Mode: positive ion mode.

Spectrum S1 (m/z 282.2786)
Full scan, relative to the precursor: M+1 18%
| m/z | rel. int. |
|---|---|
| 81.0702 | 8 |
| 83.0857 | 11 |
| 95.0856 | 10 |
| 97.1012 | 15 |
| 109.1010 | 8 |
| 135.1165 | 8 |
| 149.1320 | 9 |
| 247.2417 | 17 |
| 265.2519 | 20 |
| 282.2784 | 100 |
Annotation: Tentative: FA 18:1 amide (C18H35NO, [M+H]+). Retention time: 242 s. CE 25.
Peak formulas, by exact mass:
  282.2784: precursor
  265.2519: C18H33O+
  247.2417: C18H31+
  149.1320: C11H17+
  135.1165: C10H15+
  109.1010: C8H13+
  97.1012: C7H13+
  95.0856: C7H11+
  83.0857: C6H11+
  81.0702: C6H9+

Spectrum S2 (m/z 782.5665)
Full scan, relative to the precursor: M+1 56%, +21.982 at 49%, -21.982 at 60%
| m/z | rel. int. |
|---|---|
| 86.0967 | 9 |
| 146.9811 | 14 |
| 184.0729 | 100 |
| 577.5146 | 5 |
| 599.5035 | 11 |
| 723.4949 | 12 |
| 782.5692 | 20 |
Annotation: Composition C42H82NNaO8P+; not identified further. Class: Glycerophospholipids. Retention time: 243 s. CE 25.
Peak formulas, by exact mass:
  782.5692: precursor
  723.4949: C39H73NaO8P+
  146.9811: C2H5NaO4P+
  86.0967: C5H12N+

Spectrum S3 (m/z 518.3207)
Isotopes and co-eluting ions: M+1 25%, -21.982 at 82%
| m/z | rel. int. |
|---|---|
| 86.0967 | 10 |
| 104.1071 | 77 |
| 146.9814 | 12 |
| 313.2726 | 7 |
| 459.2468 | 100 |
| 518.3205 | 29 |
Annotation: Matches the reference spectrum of LPC 16:0: C24H50NO7P, ion [M+Na]+. The spectrum gives chain length, not branching or attachment site. (lysophosphatidylcholine). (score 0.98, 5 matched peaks). Retention time: 244 s. CE 25.
Peak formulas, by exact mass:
  518.3205: precursor
  146.9814: C2H5NaO4P+
  104.1071: C5H14NO+
  86.0967: C5H12N+

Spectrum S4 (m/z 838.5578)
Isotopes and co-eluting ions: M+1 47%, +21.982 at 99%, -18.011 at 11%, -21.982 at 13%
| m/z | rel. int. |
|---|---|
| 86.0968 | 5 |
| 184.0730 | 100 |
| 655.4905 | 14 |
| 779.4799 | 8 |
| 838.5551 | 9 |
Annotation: Composition C46H81NO10P+; not identified further. Retention time: 240 s. CE 25.
Peak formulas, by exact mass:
  838.5551: precursor
  655.4905: C34H72O9P+
  184.0730: C5H15NO4P+
  86.0968: C5H12N+

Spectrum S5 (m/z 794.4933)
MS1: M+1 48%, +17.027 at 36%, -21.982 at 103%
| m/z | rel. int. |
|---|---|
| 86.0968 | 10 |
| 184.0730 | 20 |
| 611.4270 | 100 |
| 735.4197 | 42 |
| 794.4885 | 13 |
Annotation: Unknown. Retention time: 240 s. CE 25.

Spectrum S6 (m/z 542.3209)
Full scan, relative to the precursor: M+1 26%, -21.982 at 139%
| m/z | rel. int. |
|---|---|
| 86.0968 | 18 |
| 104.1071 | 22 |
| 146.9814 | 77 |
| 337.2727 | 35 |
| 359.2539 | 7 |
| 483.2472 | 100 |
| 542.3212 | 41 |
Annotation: C26H50NNaO7P+; most likely C26H50NO7P as [M+Na]+. No structure assigned. Class: Glycerophospholipids. Retention time: 240 s. CE 25.
Peak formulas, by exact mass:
  542.3212: precursor
  483.2472: C23H41NaO7P+
  337.2727: C19H38NaO3+
  146.9814: C2H5NaO4P+
  104.1071: C5H14NO+
  86.0968: C5H12N+

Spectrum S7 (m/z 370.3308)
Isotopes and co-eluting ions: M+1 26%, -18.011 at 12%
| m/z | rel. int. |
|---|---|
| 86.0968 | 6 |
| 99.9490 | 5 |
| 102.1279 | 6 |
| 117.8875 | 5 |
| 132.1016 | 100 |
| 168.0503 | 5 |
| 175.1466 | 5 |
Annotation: C22H44NO3+; most likely C22H43NO3 as [M+H]+. No structure assigned. Class: Carboxylic acids and derivatives. Retention time: 240 s. CE 25.
Candidates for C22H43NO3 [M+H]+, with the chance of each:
  Leu-C16:0, CCCCCCCCCCCCCCCC(=O)NC(CC(C)C)C(=O)O 0.16
  something else 0.84
Peak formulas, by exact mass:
  132.1016: C6H14NO2+
  102.1279: C6H16N+
  86.0968: C5H12N+

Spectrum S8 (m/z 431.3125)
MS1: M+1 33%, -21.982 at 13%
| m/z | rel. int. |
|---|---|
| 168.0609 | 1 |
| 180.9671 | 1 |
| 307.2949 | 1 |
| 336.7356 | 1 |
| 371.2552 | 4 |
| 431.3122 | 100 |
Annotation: Composition C25H44NaO4+; not identified further. This ion alone may not settle the call. Retention time: 240 s. CE 25.
Peak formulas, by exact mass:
  431.3122: precursor
  371.2552: C22H36NaO3+

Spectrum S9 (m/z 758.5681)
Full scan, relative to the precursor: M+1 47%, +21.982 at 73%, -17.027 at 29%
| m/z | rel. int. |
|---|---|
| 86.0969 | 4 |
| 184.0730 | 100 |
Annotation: Lipid: PC 34:2 (C42H80NO8P, [M+H]+). Only the total of carbons and double bonds is known. Retention time: 243 s. CE 25.
Peak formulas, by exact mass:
  184.0730: C5H15NO4P+
  86.0969: C5H12N+

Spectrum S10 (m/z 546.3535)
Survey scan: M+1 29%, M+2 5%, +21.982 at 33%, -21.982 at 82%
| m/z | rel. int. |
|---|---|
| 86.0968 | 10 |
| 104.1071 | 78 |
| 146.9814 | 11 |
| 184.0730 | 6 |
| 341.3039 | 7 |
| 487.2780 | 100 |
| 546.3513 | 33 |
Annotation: C26H54NO7P, seen as [M+Na]+: LPC 18:0. Class: lysophosphatidylcholine. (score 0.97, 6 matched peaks). Retention time: 244 s. CE 25.
Peak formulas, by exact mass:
  546.3513: precursor
  146.9814: C2H5NaO4P+
  104.1071: C5H14NO+
  86.0968: C5H12N+

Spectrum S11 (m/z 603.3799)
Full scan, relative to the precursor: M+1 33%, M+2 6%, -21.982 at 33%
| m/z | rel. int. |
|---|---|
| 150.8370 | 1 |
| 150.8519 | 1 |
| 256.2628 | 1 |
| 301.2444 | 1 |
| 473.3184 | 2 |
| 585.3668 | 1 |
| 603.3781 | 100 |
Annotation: Unknown. Retention time: 241 s. CE 25.

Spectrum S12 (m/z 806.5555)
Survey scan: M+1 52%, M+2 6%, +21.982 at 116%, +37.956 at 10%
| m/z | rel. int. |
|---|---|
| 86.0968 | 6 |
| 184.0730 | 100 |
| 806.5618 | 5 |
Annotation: Composition C42H81NO11P+; not identified further. Class: Glycerophospholipids. Retention time: 242 s. CE 25.
Peak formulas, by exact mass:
  806.5618: precursor
  184.0730: C5H15NO4P+
  86.0968: C5H12N+

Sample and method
Species: Mus musculus
Acquired on: Thermo Q Exactive Plus Orbitrap
Method: positive mode, reversed phase C18
Genotype: wild type
Treatment: 24 h fasting, no NAC
Material: liver
Sample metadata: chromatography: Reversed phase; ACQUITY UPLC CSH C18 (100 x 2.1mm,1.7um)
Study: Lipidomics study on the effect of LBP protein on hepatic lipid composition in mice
